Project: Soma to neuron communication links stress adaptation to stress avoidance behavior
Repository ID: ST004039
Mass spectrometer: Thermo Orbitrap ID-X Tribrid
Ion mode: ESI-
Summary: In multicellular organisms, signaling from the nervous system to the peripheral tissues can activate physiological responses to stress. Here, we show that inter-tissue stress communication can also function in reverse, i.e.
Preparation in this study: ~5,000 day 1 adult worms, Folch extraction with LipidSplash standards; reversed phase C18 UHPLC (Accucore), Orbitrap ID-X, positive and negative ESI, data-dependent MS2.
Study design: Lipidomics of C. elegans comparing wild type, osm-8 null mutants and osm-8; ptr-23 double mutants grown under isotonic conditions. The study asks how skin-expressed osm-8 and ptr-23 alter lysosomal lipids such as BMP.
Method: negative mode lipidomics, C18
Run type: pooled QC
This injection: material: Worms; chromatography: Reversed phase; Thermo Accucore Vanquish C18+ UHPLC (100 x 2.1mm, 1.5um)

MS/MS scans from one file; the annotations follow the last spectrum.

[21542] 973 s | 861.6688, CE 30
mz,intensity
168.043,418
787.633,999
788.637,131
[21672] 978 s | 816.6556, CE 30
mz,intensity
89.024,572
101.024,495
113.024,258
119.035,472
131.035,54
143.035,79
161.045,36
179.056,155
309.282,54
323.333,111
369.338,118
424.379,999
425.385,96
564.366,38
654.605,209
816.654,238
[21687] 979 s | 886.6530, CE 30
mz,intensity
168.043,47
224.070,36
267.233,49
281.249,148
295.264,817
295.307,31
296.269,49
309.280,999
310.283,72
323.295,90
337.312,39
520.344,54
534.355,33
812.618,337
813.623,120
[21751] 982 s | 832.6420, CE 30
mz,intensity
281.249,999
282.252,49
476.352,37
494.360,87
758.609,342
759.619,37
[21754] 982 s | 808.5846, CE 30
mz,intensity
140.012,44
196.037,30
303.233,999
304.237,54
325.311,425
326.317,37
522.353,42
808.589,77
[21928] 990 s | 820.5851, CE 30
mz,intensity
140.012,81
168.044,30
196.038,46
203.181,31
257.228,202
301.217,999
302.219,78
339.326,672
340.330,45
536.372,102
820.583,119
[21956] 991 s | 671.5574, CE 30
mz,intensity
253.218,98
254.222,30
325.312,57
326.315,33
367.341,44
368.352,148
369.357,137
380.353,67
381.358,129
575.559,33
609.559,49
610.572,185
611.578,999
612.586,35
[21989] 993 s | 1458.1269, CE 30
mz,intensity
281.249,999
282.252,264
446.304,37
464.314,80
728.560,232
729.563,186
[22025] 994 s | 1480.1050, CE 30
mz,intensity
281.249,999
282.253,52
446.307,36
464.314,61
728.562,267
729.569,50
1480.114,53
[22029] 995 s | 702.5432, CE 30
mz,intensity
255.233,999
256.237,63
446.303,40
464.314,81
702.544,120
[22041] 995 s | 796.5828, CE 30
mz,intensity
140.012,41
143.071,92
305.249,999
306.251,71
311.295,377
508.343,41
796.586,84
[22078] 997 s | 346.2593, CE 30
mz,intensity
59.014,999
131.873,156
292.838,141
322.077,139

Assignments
21542 (861.6688): Assigned ions: 787.633 C44H88N2O7P-, 168.043 C4H11NO4P-. [M+CH3COO]- of SM 40:1;O3, C45H91N2O7P. Estimated probability 0.96.
21672 (816.6556): Main product ions: 654.605 C40H80NO5-, 424.379 C26H50NO3-, 119.035 C4H7O4-, 113.024 C5H5O3-, 101.024 C4H5O3-, 89.024 C3H5O3-. [M-H]- of HexCer 40:0;O4, C46H91NO10. Estimated probability 0.97.
21687 (886.6530): Peaks explained: 812.618 C46H87NO8P-, 309.280 C20H37O2-, 295.264 C19H35O2-, 281.249 C18H33O2-. PC 19:1_20:1, C47H90NO8P, [M+CH3COO]-; phosphatidylcholine by its class-specific fragments. Chain lengths come from the fragments; sn-positions and double-bond positions are open.
21751 (832.6420): Assigned ions: 758.609 C43H85NO7P-, 281.249 C18H33O2-. Ion C46H91NO9P-, likely [M+CH3COO]- of C44H88NO7P; structure open. Likely class: Glycerophospholipids. Estimated probability 0.96.
21754 (808.5846): Peaks explained: 325.311 C21H41O2-, 303.233 C20H31O2-, 140.012 C2H7NO4P-. Lipid: PE 20:4_21:0 (C46H84NO8P, [M-H]-). Double-bond positions are not determined.
21928 (820.5851): Fragments are those of a phosphatidylethanolamine. Mass fits PE 20:5_22:0, C47H84NO8P, as [M-H]-. Chain lengths come from the fragments; sn-positions and double-bond positions are open.
21956 (671.5574): Not annotated.
21989 (1458.1269): The ion is C82H159N2O14P2-. This ion alone may not settle the call.
22025 (1480.1050): Unknown.
22029 (702.5432): Peaks explained: 464.314 C23H47NO6P-, 255.233 C16H31O2-. The ion is C39H77NO7P-. Estimated probability 0.99.
22041 (796.5828): [M-H]- of PE 20:0_20:3, C45H84NO8P (rule-based lipid annotation).
22078 (346.2593): The ion is C18H36NO5-. Estimated probability 0.95.
